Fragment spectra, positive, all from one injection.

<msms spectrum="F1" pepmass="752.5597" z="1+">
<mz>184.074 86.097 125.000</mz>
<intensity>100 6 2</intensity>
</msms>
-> Composition C43H79NO7P+; not identified further. Likely class: Glycerophospholipids. (p = 0.99). Elutes at 559 s.
Peaks:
- m/z 86.097 C5H12N+
- m/z 184.074 C5H15NO4P+

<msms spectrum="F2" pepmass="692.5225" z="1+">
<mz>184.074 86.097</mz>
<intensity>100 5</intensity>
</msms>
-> [M+H]+ of PC 29:0, C37H74NO8P. (p = 0.98). Elutes at 560 s.
Peaks:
- m/z 86.097 C5H12N+
- m/z 184.074 C5H15NO4P+

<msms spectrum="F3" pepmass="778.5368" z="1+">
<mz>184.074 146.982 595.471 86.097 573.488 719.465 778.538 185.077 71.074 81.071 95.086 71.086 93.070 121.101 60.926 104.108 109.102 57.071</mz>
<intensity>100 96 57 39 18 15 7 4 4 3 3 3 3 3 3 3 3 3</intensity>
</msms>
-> Composition C42H78NNaO8P+; not identified further. Likely class: Glycerophospholipids. (p = 0.97). Elutes at 560 s.
Peaks:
- m/z 86.097 C5H12N+
- m/z 146.982 C2H5NaO4P+
- m/z 719.465 C39H69NaO8P+ loss of C3H9N
- m/z 778.538 precursor

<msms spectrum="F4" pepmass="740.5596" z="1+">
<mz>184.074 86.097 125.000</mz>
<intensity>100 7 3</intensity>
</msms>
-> Lipid: PC O-34:4 (C42H78NO7P, [M+H]+). Elutes at 566 s.
Peaks:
- m/z 86.097 C5H12N+
- m/z 184.074 C5H15NO4P+

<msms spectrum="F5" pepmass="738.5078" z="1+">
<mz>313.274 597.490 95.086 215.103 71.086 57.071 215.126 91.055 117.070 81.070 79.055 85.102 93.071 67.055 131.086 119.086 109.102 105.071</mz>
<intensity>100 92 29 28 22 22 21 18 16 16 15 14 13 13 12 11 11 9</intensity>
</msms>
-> Composition C41H73NO8P+; not identified further. Likely class: Glycerophospholipids. (p = 1.00). Elutes at 567 s.
Peaks:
- m/z 57.071 C4H9+
- m/z 67.055 C5H7+
- m/z 71.086 C5H11+
- m/z 79.055 C6H7+
- m/z 81.070 C6H9+
- m/z 85.102 C6H13+
- m/z 91.055 C7H7+
- m/z 93.071 C7H9+
- m/z 95.086 C7H11+
- m/z 105.071 C8H9+
- m/z 109.102 C8H13+
- m/z 117.070 C9H9+
- m/z 119.086 C9H11+
- m/z 131.086 C10H11+
- m/z 313.274 C19H37O3+
- m/z 597.490 C39H65O4+ loss of C2H8NO4P

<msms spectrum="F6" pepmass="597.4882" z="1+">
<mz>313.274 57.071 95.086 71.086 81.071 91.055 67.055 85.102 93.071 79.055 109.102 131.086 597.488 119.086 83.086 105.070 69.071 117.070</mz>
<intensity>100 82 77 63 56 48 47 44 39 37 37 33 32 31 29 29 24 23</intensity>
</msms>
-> Composition C39H65O4+; not identified further. (p = 0.93). Elutes at 567 s.
Peaks:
- m/z 57.071 C4H9+
- m/z 67.055 C5H7+
- m/z 69.071 C5H9+
- m/z 71.086 C5H11+
- m/z 79.055 C6H7+
- m/z 81.071 C6H9+
- m/z 83.086 C6H11+
- m/z 85.102 C6H13+
- m/z 91.055 C7H7+
- m/z 93.071 C7H9+
- m/z 95.086 C7H11+
- m/z 105.070 C8H9+
- m/z 109.102 C8H13+
- m/z 117.070 C9H9+
- m/z 119.086 C9H11+
- m/z 131.086 C10H11+
- m/z 313.274 C19H37O3+
- m/z 597.488 precursor

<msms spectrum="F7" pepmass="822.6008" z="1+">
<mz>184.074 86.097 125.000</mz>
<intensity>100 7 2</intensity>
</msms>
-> Composition C47H85NO8P+; not identified further. Likely class: Glycerophospholipids. (p = 0.99). Elutes at 571 s.
Peaks:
- m/z 86.097 C5H12N+
- m/z 184.074 C5H15NO4P+

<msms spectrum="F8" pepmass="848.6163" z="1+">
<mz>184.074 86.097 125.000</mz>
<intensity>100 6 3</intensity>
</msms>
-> Likely formula C49H86NO8P ([M+H]+, ion C49H87NO8P+). Likely class: Glycerophospholipids. (p = 0.97). Elutes at 571 s.
Peaks:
- m/z 86.097 C5H12N+
- m/z 184.074 C5H15NO4P+

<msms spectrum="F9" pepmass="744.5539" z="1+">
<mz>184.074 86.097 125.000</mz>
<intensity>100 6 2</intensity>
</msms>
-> Likely formula C41H78NO8P ([M+H]+, ion C41H79NO8P+). Likely class: Glycerophospholipids. (p = 1.00). Elutes at 573 s.
Peaks:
- m/z 86.097 C5H12N+
- m/z 184.074 C5H15NO4P+

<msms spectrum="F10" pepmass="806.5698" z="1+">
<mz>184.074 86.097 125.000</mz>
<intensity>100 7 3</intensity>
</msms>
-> [M+H]+ of PC 38:6, C46H80NO8P. (p = 0.98). Elutes at 576 s.
Peaks:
- m/z 86.097 C5H12N+
- m/z 184.074 C5H15NO4P+

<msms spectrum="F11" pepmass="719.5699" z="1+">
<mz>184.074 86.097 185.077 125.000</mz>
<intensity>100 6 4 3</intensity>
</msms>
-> Likely formula C39H79N2O7P ([M+H]+, ion C39H80N2O7P+). (p = 0.91). Elutes at 576 s.
Peaks:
- m/z 86.097 C5H12N+
- m/z 184.074 C5H15NO4P+

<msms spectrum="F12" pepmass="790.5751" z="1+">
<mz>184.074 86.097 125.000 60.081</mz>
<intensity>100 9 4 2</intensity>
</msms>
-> ether phosphatidylcholine; PC O-38:7; C46H80NO7P; [M+H]+. Elutes at 577 s.
Peaks:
- m/z 86.097 C5H12N+
- m/z 184.074 C5H15NO4P+

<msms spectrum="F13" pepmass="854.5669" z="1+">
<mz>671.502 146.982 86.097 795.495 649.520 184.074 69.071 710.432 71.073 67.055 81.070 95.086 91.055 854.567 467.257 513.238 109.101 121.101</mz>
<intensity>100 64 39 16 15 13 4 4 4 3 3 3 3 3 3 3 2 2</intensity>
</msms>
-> Likely formula C48H82NO8P ([M+Na]+, ion C48H82NNaO8P+). Likely class: Glycerophospholipids. (p = 0.94). Elutes at 577 s.
Peaks:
- m/z 86.097 C5H12N+
- m/z 146.982 C2H5NaO4P+
- m/z 795.495 C45H73NaO8P+ loss of C3H9N
- m/z 854.567 precursor

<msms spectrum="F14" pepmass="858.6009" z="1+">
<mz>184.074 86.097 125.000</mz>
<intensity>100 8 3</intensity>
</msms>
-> Likely formula C50H84NO8P ([M+H]+, ion C50H85NO8P+). Likely class: Glycerophospholipids. (p = 0.99). Elutes at 580 s.
Peaks:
- m/z 86.097 C5H12N+
- m/z 184.074 C5H15NO4P+

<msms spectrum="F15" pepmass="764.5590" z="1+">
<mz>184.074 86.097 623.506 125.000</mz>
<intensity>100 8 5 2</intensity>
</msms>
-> Level 3: PC O-36:6 | C44H78NO7P | [M+H]+. Elutes at 580 s.
Peaks:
- m/z 86.097 C5H12N+
- m/z 184.074 C5H15NO4P+
- m/z 623.506 C41H67O4+ loss of C3H12NO3P

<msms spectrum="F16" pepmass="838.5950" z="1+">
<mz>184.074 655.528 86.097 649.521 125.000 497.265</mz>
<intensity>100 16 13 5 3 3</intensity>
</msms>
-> Composition C47H85NO9P+; not identified further. Another ion of the same compound would help confirm this. (p = 0.91). Elutes at 580 s.
Peaks:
- m/z 86.097 C5H12N+
- m/z 184.074 C5H15NO4P+
- m/z 649.521 C36H74O7P+ loss of C11H11NO2
- m/z 655.528 C35H76O8P+ loss of C12H9NO

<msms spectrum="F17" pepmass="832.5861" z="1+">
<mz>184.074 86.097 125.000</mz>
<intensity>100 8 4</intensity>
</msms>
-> Likely formula C48H82NO8P ([M+H]+, ion C48H83NO8P+). Likely class: Glycerophospholipids. (p = 1.00). Elutes at 581 s.
Peaks:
- m/z 86.097 C5H12N+
- m/z 184.074 C5H15NO4P+

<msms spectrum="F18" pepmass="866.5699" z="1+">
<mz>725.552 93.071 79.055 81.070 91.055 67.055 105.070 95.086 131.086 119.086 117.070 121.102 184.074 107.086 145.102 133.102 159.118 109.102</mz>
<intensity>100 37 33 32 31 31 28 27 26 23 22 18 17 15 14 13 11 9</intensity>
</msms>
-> Composition C51H81NO8P+; not identified further. Likely class: Glycerophospholipids. (p = 0.99). Elutes at 583 s.
Peaks:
- m/z 67.055 C5H7+
- m/z 79.055 C6H7+
- m/z 81.070 C6H9+
- m/z 91.055 C7H7+
- m/z 93.071 C7H9+
- m/z 95.086 C7H11+
- m/z 105.070 C8H9+
- m/z 107.086 C8H11+
- m/z 109.102 C8H13+
- m/z 117.070 C9H9+
- m/z 119.086 C9H11+
- m/z 121.102 C9H13+
- m/z 131.086 C10H11+
- m/z 133.102 C10H13+
- m/z 145.102 C11H13+
- m/z 159.118 C12H15+
- m/z 184.074 C5H15NO4P+
- m/z 725.552 C49H73O4+ loss of C2H8NO4P

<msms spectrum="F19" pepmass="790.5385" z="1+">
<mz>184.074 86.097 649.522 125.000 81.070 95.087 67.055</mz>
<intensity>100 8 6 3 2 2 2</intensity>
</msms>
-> Composition C45H77NO8P+; not identified further. Likely class: Glycerophospholipids. (p = 1.00). Elutes at 584 s.
Peaks:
- m/z 86.097 C5H12N+
- m/z 184.074 C5H15NO4P+
- m/z 649.522 C43H69O4+ loss of C2H8NO4P

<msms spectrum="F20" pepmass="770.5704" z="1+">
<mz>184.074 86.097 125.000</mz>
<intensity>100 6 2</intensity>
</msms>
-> Composition C43H81NO8P+; not identified further. Likely class: Glycerophospholipids. (p = 1.00). Elutes at 585 s.
Peaks:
- m/z 86.097 C5H12N+
- m/z 184.074 C5H15NO4P+

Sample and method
Organism or sample type: Danio rerio
MS platform: Thermo Q Exactive HF-X Orbitrap
Study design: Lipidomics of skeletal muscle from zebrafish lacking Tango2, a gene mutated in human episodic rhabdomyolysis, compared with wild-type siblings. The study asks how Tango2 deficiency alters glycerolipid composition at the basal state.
Material: muscle
Time: 4 weeks
Genotype: wild type
Method: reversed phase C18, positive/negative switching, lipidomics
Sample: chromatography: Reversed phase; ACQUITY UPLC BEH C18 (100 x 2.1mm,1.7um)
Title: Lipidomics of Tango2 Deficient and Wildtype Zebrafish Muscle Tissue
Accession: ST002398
